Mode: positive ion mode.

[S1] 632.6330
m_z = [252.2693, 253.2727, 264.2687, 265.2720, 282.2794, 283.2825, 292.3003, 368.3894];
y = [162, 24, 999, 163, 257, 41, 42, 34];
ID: Cer 18:1;O2/24:0, C42H83NO3, [M+H-H2O]+; ceramide by its class-specific fragments. RT 65.9 min.
Peak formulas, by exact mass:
  m/z 252.2693 C17H34N+
  m/z 264.2687 C18H34N+
  m/z 282.2794 C18H36NO+
  m/z 292.3003 C20H38N+

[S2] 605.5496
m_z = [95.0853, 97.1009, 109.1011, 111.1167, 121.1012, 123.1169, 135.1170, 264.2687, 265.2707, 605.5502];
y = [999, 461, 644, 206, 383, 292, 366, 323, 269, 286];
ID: C39H73O4+; most likely C39H74O5 as [M+H-H2O]+. No structure assigned. Likely class: Glycerolipids. Confidence 0.92. RT 64.0 min.
Peak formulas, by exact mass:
  m/z 95.0853 C7H11+
  m/z 97.1009 C7H13+
  m/z 109.1011 C8H13+
  m/z 111.1167 C8H15+
  m/z 121.1012 C9H13+
  m/z 123.1169 C9H15+
  m/z 135.1170 C10H15+
  m/z 605.5502 C39H73O4+ precursor

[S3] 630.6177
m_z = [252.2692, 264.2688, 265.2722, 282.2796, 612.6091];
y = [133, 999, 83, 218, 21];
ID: The ion is C42H80NO2+. Likely class: Sphingolipids. Confidence 1.00. RT 64.2 min.
Peak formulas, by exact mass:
  m/z 252.2692 C17H34N+
  m/z 264.2688 C18H34N+
  m/z 282.2796 C18H36NO+

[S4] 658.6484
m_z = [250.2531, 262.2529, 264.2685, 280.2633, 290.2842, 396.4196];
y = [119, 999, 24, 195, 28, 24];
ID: The ion is C44H84NO2+. Likely class: Fatty Acyls. Confidence 0.99. RT 66.4 min.
Peak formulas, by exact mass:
  m/z 250.2531 C17H32N+
  m/z 262.2529 C18H32N+
  m/z 280.2633 C18H34NO+

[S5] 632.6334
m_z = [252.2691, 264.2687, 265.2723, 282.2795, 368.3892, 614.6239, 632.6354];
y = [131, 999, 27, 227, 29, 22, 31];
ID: Head-group and chain ions give ceramide: Cer 18:1;O2/24:0, C42H83NO3, [M+H-H2O]+. RT 63.9 min.
Peak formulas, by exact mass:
  m/z 252.2691 C17H34N+
  m/z 264.2687 C18H34N+
  m/z 282.2795 C18H36NO+
  m/z 632.6354 C42H82NO2+ precursor

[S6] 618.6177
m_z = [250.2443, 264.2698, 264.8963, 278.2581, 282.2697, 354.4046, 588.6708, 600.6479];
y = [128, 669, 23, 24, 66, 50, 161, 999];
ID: Head-group and chain ions give ceramide: Cer 18:1;O2/23:0, C41H81NO3, [M+H-H2O]+. RT 65.2 min.

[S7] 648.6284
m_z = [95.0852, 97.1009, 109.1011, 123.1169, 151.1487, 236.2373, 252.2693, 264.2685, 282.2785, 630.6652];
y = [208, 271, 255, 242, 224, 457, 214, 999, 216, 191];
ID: [M+H]+ of Cer 42:2;O2, C42H81NO3 (rule-based lipid annotation). Only the total of carbons and double bonds is known. RT 65.2 min.
Peak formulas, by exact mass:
  m/z 95.0852 C7H11+
  m/z 97.1009 C7H13+
  m/z 109.1011 C8H13+
  m/z 123.1169 C9H15+
  m/z 151.1487 C11H19+
  m/z 236.2373 C16H30N+
  m/z 252.2693 C17H34N+
  m/z 264.2685 C18H34N+
  m/z 282.2785 C18H36NO+

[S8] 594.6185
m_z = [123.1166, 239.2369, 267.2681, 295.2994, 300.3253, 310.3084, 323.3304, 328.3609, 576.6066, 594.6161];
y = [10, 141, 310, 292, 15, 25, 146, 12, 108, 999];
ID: Formula only (level 4): C39H79NO2, [M+H]+. RT 65.6 min.
Peak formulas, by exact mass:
  m/z 239.2369 C16H31O+
  m/z 267.2681 C18H35O+
  m/z 295.2994 C20H39O+
  m/z 300.3253 C19H42NO+
  m/z 323.3304 C22H43O+
  m/z 576.6066 C39H78NO+ loss of H2O
  m/z 594.6161 C39H80NO2+ precursor

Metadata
Species: Homo sapiens
MS platform: LTQ Orbitrap Velos
Preparation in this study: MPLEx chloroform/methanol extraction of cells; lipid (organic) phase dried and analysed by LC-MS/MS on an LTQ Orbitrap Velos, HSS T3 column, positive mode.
Time: 0 h
Treatment: mock infection (no virus)
Material: primary lung fibroblasts
Method: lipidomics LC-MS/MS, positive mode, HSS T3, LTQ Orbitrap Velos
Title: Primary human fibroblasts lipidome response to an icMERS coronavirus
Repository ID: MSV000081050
